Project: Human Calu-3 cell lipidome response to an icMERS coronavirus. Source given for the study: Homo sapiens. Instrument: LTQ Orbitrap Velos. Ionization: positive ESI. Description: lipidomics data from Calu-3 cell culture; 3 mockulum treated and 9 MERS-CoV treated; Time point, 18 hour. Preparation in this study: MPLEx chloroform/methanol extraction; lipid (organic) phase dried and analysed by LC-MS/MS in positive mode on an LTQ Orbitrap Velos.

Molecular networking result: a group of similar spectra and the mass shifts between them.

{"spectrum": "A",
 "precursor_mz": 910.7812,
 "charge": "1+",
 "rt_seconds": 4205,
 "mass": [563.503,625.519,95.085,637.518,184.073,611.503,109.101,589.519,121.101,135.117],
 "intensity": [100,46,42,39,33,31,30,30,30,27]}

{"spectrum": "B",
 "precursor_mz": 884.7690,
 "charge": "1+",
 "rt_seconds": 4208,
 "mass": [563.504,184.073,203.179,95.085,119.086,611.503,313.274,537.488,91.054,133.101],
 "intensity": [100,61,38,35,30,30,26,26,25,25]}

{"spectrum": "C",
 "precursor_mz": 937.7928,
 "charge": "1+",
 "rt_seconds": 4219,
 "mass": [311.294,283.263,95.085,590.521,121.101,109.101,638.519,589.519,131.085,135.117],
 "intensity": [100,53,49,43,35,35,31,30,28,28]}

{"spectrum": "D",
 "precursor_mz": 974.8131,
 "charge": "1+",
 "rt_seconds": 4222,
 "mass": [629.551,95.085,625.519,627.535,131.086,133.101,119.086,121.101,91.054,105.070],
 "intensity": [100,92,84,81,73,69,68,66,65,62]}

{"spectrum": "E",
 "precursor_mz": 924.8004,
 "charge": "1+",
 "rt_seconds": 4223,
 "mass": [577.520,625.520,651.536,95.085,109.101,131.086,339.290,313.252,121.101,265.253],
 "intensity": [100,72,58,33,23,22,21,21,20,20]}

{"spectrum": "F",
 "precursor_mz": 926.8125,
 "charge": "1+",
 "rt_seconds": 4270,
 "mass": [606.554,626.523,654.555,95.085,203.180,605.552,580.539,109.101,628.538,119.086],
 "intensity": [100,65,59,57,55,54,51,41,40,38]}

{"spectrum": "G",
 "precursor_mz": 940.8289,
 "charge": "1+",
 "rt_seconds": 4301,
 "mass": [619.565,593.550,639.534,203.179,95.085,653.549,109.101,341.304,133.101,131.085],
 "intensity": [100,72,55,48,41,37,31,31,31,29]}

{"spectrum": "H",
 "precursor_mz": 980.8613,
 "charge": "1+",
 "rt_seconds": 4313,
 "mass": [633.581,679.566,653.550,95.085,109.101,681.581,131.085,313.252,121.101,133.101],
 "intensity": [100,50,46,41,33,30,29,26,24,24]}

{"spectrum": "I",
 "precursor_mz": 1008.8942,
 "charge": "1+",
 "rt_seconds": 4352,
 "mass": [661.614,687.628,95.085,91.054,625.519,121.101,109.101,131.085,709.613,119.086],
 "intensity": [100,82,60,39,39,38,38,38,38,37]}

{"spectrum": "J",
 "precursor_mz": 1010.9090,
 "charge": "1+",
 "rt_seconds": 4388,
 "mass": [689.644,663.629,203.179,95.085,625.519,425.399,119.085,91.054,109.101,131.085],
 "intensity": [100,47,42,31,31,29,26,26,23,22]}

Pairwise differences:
D = E +C4H2 (50.013)
H = E +C4H8 (56.061)
I = D +C2H10 (34.081)
J = D +C2H12 (36.096)
H = G +C3H4 (40.032)
I = A +C7H14 (98.113)
I = F +C6H10 (82.082)
J = B +C9H18 (126.140)
C = A +CHN (27.012)

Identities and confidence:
E: Assigned ions: 651.536 C43H71O4+, 625.520 C41H69O4+, 577.520 C37H69O4+, 131.086 C10H11+, 109.101 C8H13+, 95.085 C7H11+. [M+NH4]+ of TG 56:6, C59H102O6 (rule-based lipid annotation). Only the total of carbons and double bonds is known.
D: [M+NH4]+ of TG 60:9, C63H104O6 (rule-based lipid annotation). Only the total of carbons and double bonds is known.
H: [M+NH4]+ of TG 60:6, C63H110O6 (rule-based lipid annotation).
I: Fragment formulas: 687.628 C45H83O4+, 661.614 C43H81O4+, 95.085 C7H11+, 91.054 C7H7+. Lipid: TG 62:6 (C65H114O6, [M+NH4]+). Sum composition; the individual chains are not resolved.
J: Fragments: 689.644 C45H85O4+, 663.629 C43H83O4+, 203.179 C15H23+. Level 3: TG 62:5 | C65H116O6 | [M+NH4]+.
G: triacylglycerol; TG 57:5; C60H106O6; [M+NH4]+. Sum composition; the individual chains are not resolved.
A: Fragments: 625.519 C41H69O4+, 563.503 C36H67O4+. Lipid: TG 55:6 (C58H100O6, [M+NH4]+).
F: Peaks explained: 203.180 C15H23+, 95.085 C7H11+. [M+NH4]+ of TG 56:5, C59H104O6 (rule-based lipid annotation).
B: triacylglycerol; TG 53:5; C56H98O6; [M+NH4]+.
C: Composition C59H105N2O6+; not identified further. This ion alone may not settle the call.
